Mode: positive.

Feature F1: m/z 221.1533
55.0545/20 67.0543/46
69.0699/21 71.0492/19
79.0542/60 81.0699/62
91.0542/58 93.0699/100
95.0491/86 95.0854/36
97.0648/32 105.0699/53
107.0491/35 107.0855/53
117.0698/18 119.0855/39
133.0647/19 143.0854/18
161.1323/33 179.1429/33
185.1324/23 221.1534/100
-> Ion formula C14H21O2+; adduct and structure open. RT = 2.7 min.
Peak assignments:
- 55.0545 C4H7+
- 67.0543 C5H7+
- 69.0699 C5H9+
- 71.0492 C4H7O+
- 79.0542 C6H7+
- 81.0699 C6H9+
- 91.0542 C7H7+
- 93.0699 C7H9+
- 95.0491 C6H7O+
- 95.0854 C7H11+
- 97.0648 C6H9O+
- 105.0699 C8H9+
- 107.0491 C7H7O+
- 107.0855 C8H11+
- 117.0698 C9H9+
- 119.0855 C9H11+
- 133.0647 C9H9O+ (loss of C5H12O)
- 143.0854 C11H11+ (loss of C3H10O2)
- 161.1323 C12H17+ (loss of C2H4O2)
- 179.1429 C12H19O+ (loss of C2H2O)
- 185.1324 C14H17+ (loss of 2 H2O)
- 221.1534 C14H21O2+ (precursor)

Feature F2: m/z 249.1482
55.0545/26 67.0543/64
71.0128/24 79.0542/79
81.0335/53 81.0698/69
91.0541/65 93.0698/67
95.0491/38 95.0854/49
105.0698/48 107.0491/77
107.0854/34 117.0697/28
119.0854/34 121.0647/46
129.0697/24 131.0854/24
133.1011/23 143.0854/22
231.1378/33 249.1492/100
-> Ion formula C15H21O3+; adduct and structure open. RT = 2.7 min.
Peak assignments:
- 55.0545 C4H7+
- 67.0543 C5H7+
- 71.0128 C3H3O2+
- 79.0542 C6H7+
- 81.0335 C5H5O+
- 81.0698 C6H9+
- 91.0541 C7H7+
- 93.0698 C7H9+
- 95.0491 C6H7O+
- 95.0854 C7H11+
- 105.0698 C8H9+
- 107.0491 C7H7O+
- 107.0854 C8H11+
- 117.0697 C9H9+
- 119.0854 C9H11+
- 121.0647 C8H9O+
- 129.0697 C10H9+
- 131.0854 C10H11+
- 133.1011 C10H13+
- 143.0854 C11H11+
- 231.1378 C15H19O2+ (loss of H2O)
- 249.1492 C15H21O3+ (precursor)

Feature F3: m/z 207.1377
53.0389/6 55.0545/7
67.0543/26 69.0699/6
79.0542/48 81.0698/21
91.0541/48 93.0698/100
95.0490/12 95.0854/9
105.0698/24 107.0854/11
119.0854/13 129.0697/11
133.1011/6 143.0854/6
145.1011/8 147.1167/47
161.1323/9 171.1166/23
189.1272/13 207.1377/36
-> Ion formula C13H19O2+; adduct and structure open. RT = 2.7 min.
Peak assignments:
- 53.0389 C4H5+
- 55.0545 C4H7+
- 67.0543 C5H7+
- 69.0699 C5H9+
- 79.0542 C6H7+
- 81.0698 C6H9+
- 91.0541 C7H7+
- 93.0698 C7H9+
- 95.0490 C6H7O+
- 95.0854 C7H11+
- 105.0698 C8H9+
- 107.0854 C8H11+
- 119.0854 C9H11+ (loss of C4H8O2)
- 129.0697 C10H9+ (loss of C3H10O2)
- 133.1011 C10H13+ (loss of C3H6O2)
- 143.0854 C11H11+ (loss of C2H8O2)
- 145.1011 C11H13+ (loss of C2H6O2)
- 147.1167 C11H15+ (loss of C2H4O2)
- 161.1323 C12H17+ (loss of CH2O2)
- 171.1166 C13H15+ (loss of 2 H2O)
- 189.1272 C13H17O+ (loss of H2O)
- 207.1377 C13H19O2+ (precursor)

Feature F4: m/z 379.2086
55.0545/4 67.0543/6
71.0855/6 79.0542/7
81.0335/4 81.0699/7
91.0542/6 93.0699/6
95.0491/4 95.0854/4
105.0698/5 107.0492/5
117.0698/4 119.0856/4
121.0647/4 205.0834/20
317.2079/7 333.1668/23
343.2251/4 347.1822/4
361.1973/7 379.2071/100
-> Ion C19H32NaO6+, likely [M+Na]+ of C19H32O6; structure open. RT = 2.7 min.
Peak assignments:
- 55.0545 C4H7+
- 67.0543 C5H7+
- 71.0855 C5H11+
- 79.0542 C6H7+
- 81.0335 C5H5O+
- 81.0699 C6H9+
- 91.0542 C7H7+
- 93.0699 C7H9+
- 95.0491 C6H7O+
- 95.0854 C7H11+
- 105.0698 C8H9+
- 107.0492 C7H7O+
- 117.0698 C9H9+
- 119.0856 C9H11+
- 121.0647 C8H9O+
- 205.0834 C10H14NaO3+
- 317.2079 C18H30NaO3+ (loss of CH2O3)
- 333.1668 C17H26NaO5+ (loss of C2H6O)
- 347.1822 C18H28NaO5+ (loss of CH4O)
- 361.1973 C19H30NaO5+ (loss of H2O)
- 379.2071 C19H32NaO6+ (precursor)

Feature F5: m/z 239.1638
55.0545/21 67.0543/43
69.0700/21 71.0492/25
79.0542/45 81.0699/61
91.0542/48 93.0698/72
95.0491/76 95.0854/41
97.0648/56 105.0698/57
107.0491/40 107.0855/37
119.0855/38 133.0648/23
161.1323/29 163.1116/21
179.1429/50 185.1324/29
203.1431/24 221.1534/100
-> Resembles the [M+H-2H2O]+ spectrum of FA 18:2;O3 (m/z 293.2111); the precursor differs by -C4H6. 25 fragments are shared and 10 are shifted. Ion formula C14H23O3+. The scaffold is a hypothesis. RT = 2.7 min.
Peak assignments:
- 55.0545 C4H7+
- 67.0543 C5H7+
- 69.0700 C5H9+
- 71.0492 C4H7O+
- 79.0542 C6H7+
- 81.0699 C6H9+
- 91.0542 C7H7+
- 93.0698 C7H9+
- 95.0491 C6H7O+
- 95.0854 C7H11+
- 97.0648 C6H9O+
- 105.0698 C8H9+
- 107.0491 C7H7O+
- 107.0855 C8H11+
- 119.0855 C9H11+
- 161.1323 C12H17+ (loss of C2H6O3)
- 163.1116 C11H15O+ (loss of C3H8O2)
- 185.1324 C14H17+ (loss of 3 H2O)
- 203.1431 C14H19O+ (loss of 2 H2O)
- 221.1534 C14H21O2+ (loss of H2O)

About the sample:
Organism: Mus musculus
Instrument: Q Exactive
Preparation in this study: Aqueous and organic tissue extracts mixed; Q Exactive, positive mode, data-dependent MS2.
Sample: extract: aqueous and organic extracts mixed; material: oesophagus tissue; method: Q Exactive, positive mode, ddMS2
Title: Mice GIMap Oesophagus Positive
